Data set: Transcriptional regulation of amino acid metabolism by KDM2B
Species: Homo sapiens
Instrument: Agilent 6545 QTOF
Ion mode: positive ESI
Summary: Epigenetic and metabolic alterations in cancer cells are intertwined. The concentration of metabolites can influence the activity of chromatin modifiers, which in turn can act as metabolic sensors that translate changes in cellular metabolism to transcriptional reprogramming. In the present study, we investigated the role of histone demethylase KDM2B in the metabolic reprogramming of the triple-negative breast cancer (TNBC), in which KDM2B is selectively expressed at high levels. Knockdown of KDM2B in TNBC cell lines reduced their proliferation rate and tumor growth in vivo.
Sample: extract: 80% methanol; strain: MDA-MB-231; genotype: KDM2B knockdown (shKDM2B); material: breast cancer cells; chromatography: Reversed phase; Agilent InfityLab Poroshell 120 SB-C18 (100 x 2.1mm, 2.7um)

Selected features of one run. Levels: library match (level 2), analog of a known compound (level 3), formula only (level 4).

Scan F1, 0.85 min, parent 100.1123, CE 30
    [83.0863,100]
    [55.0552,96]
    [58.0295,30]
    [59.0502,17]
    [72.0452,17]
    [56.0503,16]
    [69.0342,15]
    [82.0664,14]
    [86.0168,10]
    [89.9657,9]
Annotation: Likely formula C6H13N ([M+H]+, ion C6H14N+).
Structure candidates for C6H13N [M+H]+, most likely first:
- Cyclohexylamine, NC1CCCCC1 0.27
- other 0.73
Fragment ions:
- 55.0552: C4H7+
- 56.0503: C3H6N+
- 83.0863: C6H11+

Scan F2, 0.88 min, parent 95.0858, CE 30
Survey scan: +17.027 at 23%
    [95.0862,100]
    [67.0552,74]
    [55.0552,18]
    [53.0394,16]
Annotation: Composition C7H11+; not identified further.
Fragment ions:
- 53.0394: C4H5+
- 55.0552: C4H7+
- 67.0552: C5H7+
- 95.0862: C7H11+ (precursor)

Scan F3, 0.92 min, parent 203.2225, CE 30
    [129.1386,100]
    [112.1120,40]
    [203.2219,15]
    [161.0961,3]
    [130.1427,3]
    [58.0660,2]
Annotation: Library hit: Spermine; C10H26N4; [M+H]+; NCCCNCCCCNCCCN.
Fragment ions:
- 58.0660: C3H8N+
- 129.1386: C7H17N2+ from *CCCCNCCCN
- 203.2219: C10H27N4+ (precursor)

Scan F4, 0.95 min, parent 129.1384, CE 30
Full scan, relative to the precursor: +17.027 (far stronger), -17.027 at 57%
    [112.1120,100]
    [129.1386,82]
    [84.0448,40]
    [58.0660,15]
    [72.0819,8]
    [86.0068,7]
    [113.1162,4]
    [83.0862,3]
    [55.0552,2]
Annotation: Composition C7H17N2+; not identified further. May be an in-source fragment.
Fragment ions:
- 58.0660: C3H8N+
- 72.0819: C4H10N+
- 112.1120: C7H14N+
- 129.1386: C7H17N2+ (precursor)

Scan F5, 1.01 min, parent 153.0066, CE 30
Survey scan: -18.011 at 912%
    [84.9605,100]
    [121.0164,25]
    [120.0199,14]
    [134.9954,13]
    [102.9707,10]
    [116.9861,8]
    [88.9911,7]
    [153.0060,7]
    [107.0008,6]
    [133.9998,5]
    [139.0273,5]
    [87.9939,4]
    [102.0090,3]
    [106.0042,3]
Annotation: No annotation.

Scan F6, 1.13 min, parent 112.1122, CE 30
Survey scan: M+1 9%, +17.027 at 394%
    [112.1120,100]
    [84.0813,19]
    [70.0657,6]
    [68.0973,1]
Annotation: Composition C7H14N+; not identified further. May be an in-source fragment.
Fragment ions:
- 70.0657: C4H8N+
- 84.0813: C5H10N+
- 112.1120: C7H14N+ (precursor)

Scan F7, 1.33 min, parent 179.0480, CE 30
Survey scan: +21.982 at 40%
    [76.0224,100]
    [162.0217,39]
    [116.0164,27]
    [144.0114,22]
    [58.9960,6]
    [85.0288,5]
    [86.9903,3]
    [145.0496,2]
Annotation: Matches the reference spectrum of Cys-gly. Formula C5H10N2O3S, ion [M+H]+, structure NC(CS)C(O)=NCC(=O)O.
Fragment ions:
- 58.9960: C2H3S+
- 76.0224: C2H6NS+
- 86.9903: C3H3OS+
- 116.0164: C4H6NOS+
- 144.0114: C5H6NO2S+
- 162.0217: C5H8NO3S+

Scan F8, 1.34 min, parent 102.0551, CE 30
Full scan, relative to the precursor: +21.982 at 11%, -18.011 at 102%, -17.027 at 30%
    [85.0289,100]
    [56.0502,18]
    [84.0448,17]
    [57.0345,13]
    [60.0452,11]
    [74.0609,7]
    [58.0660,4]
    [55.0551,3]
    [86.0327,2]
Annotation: Composition C4H8NO2+; not identified further. May be an in-source fragment.
Fragment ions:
- 56.0502: C3H6N+
- 57.0345: C3H5O+
- 60.0452: C2H6NO+
- 74.0609: C3H8NO+
- 84.0448: C4H6NO+
- 85.0289: C4H5O2+

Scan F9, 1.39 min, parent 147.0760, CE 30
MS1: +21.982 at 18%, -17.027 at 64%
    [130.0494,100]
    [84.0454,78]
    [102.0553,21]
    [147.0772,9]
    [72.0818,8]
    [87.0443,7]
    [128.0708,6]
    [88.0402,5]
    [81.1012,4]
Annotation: Glutamine, NC(=O)CCC(N)C(=O)O; C5H10N2O3, [M+H]+. No standard was run.
Structure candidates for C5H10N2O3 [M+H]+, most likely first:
- Glutamine, NC(=O)CCC(N)C(=O)O 0.90
- other 0.10
Fragment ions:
- 72.0818: C4H10N+
- 84.0454: C4H6NO+
- 87.0443: C4H7O2+
- 88.0402: C3H6NO2+
- 102.0553: C4H8NO2+
- 130.0494: C5H8NO3+
- 147.0772: C5H11N2O3+ (precursor)

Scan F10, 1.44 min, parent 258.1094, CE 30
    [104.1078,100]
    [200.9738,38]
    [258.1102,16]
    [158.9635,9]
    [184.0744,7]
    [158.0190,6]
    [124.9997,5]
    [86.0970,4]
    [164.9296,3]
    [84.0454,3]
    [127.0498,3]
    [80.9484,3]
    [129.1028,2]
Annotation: Composition C8H21NO6P+; not identified further. Likely class: Glycerophospholipids.
Fragment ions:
- 104.1078: C5H14NO+
- 124.9997: C2H6O4P+
- 184.0744: C5H15NO4P+
- 258.1102: C8H21NO6P+ (precursor)

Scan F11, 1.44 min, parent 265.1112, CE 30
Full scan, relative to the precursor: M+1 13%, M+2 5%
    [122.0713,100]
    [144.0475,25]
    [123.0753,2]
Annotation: Composition C12H17N4OS+; not identified further.
Fragment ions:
- 122.0713: C6H8N3+
- 144.0475: C6H10NOS+

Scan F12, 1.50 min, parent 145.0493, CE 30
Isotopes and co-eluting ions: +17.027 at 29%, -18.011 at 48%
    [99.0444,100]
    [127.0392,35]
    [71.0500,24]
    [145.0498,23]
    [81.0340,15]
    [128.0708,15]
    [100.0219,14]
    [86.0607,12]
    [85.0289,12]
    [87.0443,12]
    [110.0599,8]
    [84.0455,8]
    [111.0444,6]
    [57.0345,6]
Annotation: Composition C6H9O4+; not identified further. May be an in-source fragment.
Fragment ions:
- 57.0345: C3H5O+
- 71.0500: C4H7O+
- 81.0340: C5H5O+
- 85.0289: C4H5O2+
- 87.0443: C4H7O2+
- 99.0444: C5H7O2+
- 127.0392: C6H7O3+
- 145.0498: C6H9O4+ (precursor)

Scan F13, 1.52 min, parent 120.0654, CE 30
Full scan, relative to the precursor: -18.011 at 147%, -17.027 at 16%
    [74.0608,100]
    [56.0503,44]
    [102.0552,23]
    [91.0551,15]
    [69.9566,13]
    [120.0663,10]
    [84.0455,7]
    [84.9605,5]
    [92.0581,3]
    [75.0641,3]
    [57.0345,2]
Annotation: Likely formula C4H9NO3 ([M+H]+, ion C4H10NO3+).
Structure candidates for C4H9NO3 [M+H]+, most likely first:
- threonine, CC(O)C(N)C(=O)O 0.16
- other 0.84
Fragment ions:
- 56.0503: C3H6N+
- 74.0608: C3H8NO+
- 84.0455: C4H6NO+
- 102.0552: C4H8NO2+
- 120.0663: C4H10NO3+ (precursor)

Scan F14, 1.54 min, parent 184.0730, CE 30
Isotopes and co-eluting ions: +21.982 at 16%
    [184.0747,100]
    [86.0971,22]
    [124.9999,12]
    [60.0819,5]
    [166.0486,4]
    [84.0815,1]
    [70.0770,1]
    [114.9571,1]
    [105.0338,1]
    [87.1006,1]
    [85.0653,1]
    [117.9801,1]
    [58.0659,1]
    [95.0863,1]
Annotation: Phosphocholine, C[N+](C)(C)CCOP(=O)([O-])O; C5H15NO4P, [M]+. No standard was run.
Structure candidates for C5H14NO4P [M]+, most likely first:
- Phosphocholine, C[N+](C)(C)CCOP(=O)([O-])O 0.93
- other 0.07
Fragment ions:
- 60.0819: C3H10N+ protonated trimethylamine
- 84.0815: C5H10N+
- 86.0971: C5H12N+
- 124.9999: C2H6O4P+
- 184.0747: C5H15NO4P+ (precursor)

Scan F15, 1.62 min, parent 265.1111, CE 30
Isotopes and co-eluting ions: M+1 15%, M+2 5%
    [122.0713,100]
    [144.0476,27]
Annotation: Composition C12H17N4OS+; not identified further.
Fragment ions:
- 122.0713: C6H8N3+
- 144.0476: C6H10NOS+

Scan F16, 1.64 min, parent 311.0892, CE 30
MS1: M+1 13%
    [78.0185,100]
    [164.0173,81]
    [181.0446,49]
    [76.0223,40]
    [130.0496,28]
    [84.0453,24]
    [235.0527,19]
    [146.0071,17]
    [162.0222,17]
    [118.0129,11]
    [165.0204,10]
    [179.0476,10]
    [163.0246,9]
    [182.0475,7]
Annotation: Not annotated.

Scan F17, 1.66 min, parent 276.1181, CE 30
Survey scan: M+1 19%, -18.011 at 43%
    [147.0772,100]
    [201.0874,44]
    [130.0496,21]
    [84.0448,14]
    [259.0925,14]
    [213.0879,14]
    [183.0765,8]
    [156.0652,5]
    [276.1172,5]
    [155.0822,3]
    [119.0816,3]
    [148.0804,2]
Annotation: Composition C10H18N3O6+; not identified further. Likely class: Carboxylic acids and derivatives.
Fragment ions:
- 84.0448: C4H6NO+
- 130.0496: C5H8NO3+
- 147.0772: C5H11N2O3+
- 156.0652: C7H10NO3+
- 183.0765: C8H11N2O3+
- 201.0874: C8H13N2O4+
- 213.0879: C9H13N2O4+
- 259.0925: C10H15N2O6+
- 276.1172: C10H18N3O6+ (precursor)

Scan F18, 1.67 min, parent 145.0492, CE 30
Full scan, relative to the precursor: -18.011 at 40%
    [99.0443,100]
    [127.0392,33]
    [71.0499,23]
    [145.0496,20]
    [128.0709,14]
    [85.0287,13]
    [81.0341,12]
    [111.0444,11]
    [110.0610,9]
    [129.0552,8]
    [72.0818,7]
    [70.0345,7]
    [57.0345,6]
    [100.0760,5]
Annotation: Composition C6H9O4+; not identified further. May be an in-source fragment.
Fragment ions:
- 57.0345: C3H5O+
- 71.0499: C4H7O+
- 81.0341: C5H5O+
- 85.0287: C4H5O2+
- 99.0443: C5H7O2+
- 127.0392: C6H7O3+
- 145.0496: C6H9O4+ (precursor)

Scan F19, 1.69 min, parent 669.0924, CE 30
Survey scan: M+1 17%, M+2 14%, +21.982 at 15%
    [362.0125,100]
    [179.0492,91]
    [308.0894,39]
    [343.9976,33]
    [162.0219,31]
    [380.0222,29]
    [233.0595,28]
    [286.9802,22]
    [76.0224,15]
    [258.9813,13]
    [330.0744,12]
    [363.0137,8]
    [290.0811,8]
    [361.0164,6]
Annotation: Not annotated.

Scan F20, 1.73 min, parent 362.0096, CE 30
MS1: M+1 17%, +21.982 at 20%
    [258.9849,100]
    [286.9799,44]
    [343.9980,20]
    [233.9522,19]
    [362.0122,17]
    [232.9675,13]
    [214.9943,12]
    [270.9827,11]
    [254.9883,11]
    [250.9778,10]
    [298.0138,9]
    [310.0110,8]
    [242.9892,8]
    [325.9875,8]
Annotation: Not annotated.

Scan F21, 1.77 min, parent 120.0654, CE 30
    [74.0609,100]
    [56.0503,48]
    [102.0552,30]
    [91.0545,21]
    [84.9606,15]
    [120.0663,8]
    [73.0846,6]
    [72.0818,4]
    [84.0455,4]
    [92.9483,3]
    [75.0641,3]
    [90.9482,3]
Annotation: Likely formula C4H9NO3 ([M+H]+, ion C4H10NO3+). Likely class: Carboxylic acids and derivatives.
Structure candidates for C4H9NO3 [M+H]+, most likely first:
- threonine, CC(O)C(N)C(=O)O 0.16
- other 0.84
Fragment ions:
- 56.0503: C3H6N+
- 74.0609: C3H8NO+
- 102.0552: C4H8NO2+
- 120.0663: C4H10NO3+ (precursor)

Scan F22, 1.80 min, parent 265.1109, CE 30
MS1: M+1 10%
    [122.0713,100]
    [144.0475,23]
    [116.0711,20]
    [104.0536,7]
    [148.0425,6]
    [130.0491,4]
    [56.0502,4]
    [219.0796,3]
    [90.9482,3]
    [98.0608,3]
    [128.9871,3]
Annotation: Composition C12H17N4OS+; not identified further.
Fragment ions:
- 104.0536: C4H10NS+
- 122.0713: C6H8N3+
- 144.0475: C6H10NOS+

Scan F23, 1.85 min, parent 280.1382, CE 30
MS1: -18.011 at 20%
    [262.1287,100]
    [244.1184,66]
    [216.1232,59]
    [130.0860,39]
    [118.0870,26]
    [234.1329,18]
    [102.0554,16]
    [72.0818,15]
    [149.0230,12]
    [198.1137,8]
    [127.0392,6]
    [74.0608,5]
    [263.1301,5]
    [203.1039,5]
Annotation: Likely formula C11H21NO7 ([M+H]+, ion C11H22NO7+).
Structure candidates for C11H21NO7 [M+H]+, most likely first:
- N-(1-Deoxy-1-fructosyl)valine, CC(C)C(NCC1(O)OC(CO)C(O)C1O)C(=O)O 0.15
- CC(C)C(NCC(=O)C(O)C(O)C(O)CO)C(=O)O 0.08
- N-(1-deoxy-fructopyranos-1-yl)-valine betaine, CC(C)C(NCC1(O)OCC(O)C(O)C1O)C(=O)O 0.07
- other 0.70
Fragment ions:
- 72.0818: C4H10N+
- 74.0608: C3H8NO+
- 102.0554: C4H8NO2+
- 118.0870: C5H12NO2+
- 127.0392: C6H7O3+
- 130.0860: C6H12NO2+
- 149.0230: C8H5O3+
- 198.1137: C10H16NO3+
- 216.1232: C10H18NO4+
- 244.1184: C11H18NO5+
- 262.1287: C11H20NO6+

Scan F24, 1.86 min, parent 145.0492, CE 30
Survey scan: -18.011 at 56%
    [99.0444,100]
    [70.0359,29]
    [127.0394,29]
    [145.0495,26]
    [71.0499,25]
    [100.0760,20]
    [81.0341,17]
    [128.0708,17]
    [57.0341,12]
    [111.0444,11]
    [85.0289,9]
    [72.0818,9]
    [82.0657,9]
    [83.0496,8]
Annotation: Composition C6H9O4+; not identified further. May be an in-source fragment.
Fragment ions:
- 57.0341: C3H5O+
- 71.0499: C4H7O+
- 81.0341: C5H5O+
- 83.0496: C5H7O+
- 85.0289: C4H5O2+
- 99.0444: C5H7O2+
- 127.0394: C6H7O3+
- 145.0495: C6H9O4+ (precursor)

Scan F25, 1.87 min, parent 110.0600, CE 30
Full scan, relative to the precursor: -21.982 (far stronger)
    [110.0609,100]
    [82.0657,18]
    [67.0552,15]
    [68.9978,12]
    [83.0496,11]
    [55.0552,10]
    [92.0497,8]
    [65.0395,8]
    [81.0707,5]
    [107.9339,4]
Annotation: Composition C6H8NO+; not identified further.
Fragment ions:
- 55.0552: C4H7+
- 65.0395: C5H5+
- 67.0552: C5H7+
- 82.0657: C5H8N+
- 83.0496: C5H7O+
- 92.0497: C6H6N+
- 110.0609: C6H8NO+ (precursor)

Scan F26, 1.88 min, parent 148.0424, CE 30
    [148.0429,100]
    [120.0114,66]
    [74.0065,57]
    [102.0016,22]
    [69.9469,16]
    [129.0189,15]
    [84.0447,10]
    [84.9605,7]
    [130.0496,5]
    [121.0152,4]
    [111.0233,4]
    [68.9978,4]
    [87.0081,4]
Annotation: Composition C5H10NO2S+; not identified further. Likely class: Carboxylic acids and derivatives.
Structure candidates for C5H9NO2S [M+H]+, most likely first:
- ethyl 2-(methylamino)-2-sulfanylideneacetate, CCOC(=O)C(=S)NC 0.13
- other 0.87
Fragment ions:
- 68.9978: C3HO2+
- 74.0065: C2H4NS+
- 84.0447: C4H6NO+
- 102.0016: C3H4NOS+
- 120.0114: C3H6NO2S+
- 148.0429: C5H10NO2S+ (precursor)

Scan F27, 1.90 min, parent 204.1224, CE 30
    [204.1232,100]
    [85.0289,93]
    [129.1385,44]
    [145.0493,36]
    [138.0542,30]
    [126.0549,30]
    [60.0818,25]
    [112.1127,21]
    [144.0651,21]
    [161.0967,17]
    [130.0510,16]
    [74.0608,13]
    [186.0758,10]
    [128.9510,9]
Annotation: Composition C9H18NO4+; not identified further.
Fragment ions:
- 60.0818: C3H10N+
- 74.0608: C3H8NO+
- 85.0289: C4H5O2+
- 112.1127: C7H14N+
- 126.0549: C6H8NO2+
- 130.0510: C5H8NO3+
- 144.0651: C6H10NO3+
- 145.0493: C6H9O4+
- 204.1232: C9H18NO4+ (precursor)

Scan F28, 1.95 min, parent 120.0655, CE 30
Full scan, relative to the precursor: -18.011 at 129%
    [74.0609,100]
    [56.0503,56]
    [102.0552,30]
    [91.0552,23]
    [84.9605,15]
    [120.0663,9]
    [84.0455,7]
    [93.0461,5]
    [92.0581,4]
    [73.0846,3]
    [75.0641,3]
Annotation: Likely formula C4H9NO3 ([M+H]+, ion C4H10NO3+). Likely class: Carboxylic acids and derivatives.
Fragment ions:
- 56.0503: C3H6N+
- 74.0609: C3H8NO+
- 84.0455: C4H6NO+
- 102.0552: C4H8NO2+
- 120.0663: C4H10NO3+ (precursor)

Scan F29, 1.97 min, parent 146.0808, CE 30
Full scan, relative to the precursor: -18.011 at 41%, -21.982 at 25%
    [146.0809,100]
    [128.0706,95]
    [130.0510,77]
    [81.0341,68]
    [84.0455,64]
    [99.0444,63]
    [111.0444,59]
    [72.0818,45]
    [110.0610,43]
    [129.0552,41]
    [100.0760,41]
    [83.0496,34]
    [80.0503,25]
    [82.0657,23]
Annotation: Composition C6H12NO3+; not identified further.
Fragment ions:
- 72.0818: C4H10N+
- 80.0503: C5H6N+
- 81.0341: C5H5O+
- 82.0657: C5H8N+
- 83.0496: C5H7O+
- 84.0455: C4H6NO+
- 99.0444: C5H7O2+
- 100.0760: C5H10NO+
- 110.0610: C6H8NO+
- 111.0444: C6H7O2+
- 128.0706: C6H10NO2+
- 129.0552: C6H9O3+
- 130.0510: C5H8NO3+
- 146.0809: C6H12NO3+ (precursor)

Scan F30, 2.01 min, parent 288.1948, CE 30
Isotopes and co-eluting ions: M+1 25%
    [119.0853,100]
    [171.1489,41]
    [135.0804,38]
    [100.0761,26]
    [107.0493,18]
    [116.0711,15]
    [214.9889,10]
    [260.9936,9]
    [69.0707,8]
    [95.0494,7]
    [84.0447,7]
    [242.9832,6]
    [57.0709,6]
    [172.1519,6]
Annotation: Composition C18H26NO2+; not identified further.
Fragment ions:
- 57.0709: C4H9+
- 69.0707: C5H9+
- 95.0494: C6H7O+
- 107.0493: C7H7O+
- 119.0853: C9H11+
- 135.0804: C9H11O+

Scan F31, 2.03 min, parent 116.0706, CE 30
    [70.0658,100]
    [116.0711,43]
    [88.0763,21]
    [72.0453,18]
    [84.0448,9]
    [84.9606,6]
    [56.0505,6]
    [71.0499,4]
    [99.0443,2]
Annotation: Composition C5H10NO2+; not identified further. May be an in-source fragment.
Fragment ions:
- 56.0505: C3H6N+
- 70.0658: C4H8N+
- 72.0453: C3H6NO+
- 84.0448: C4H6NO+
- 88.0763: C4H10NO+
- 116.0711: C5H10NO2+ (precursor)

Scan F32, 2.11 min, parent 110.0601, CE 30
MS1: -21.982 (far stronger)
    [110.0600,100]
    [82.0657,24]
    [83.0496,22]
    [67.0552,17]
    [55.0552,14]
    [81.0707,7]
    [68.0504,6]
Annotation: Composition C6H8NO+; not identified further.
Fragment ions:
- 55.0552: C4H7+
- 67.0552: C5H7+
- 68.0504: C4H6N+
- 82.0657: C5H8N+
- 83.0496: C5H7O+
- 110.0600: C6H8NO+ (precursor)

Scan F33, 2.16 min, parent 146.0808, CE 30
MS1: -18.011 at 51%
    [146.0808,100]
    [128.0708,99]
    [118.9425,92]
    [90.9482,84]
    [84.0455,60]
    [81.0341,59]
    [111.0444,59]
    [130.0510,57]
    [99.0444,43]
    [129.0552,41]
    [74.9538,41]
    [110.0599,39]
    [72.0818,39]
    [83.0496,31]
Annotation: Composition C6H12NO3+; not identified further.
Structure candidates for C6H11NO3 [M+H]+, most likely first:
- 2-(aminomethyl)-3,4-dihydro-2H-pyran-3,4-diol, NCC1OC=CC(O)C1O 0.11
- 6-amino-4-hydroxyhex-2-enoic acid, NCCC(O)C=CC(=O)O 0.06
- adipamic acid, NC(=O)CCCCC(=O)O 0.06
- 4-amino-5-hydroxyhex-2-enoic acid, CC(O)C(N)C=CC(=O)O 0.05
- other 0.72
Fragment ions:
- 72.0818: C4H10N+
- 81.0341: C5H5O+
- 83.0496: C5H7O+
- 84.0455: C4H6NO+
- 99.0444: C5H7O2+
- 110.0599: C6H8NO+
- 111.0444: C6H7O2+
- 128.0708: C6H10NO2+
- 129.0552: C6H9O3+
- 130.0510: C5H8NO3+
- 146.0808: C6H12NO3+ (precursor)
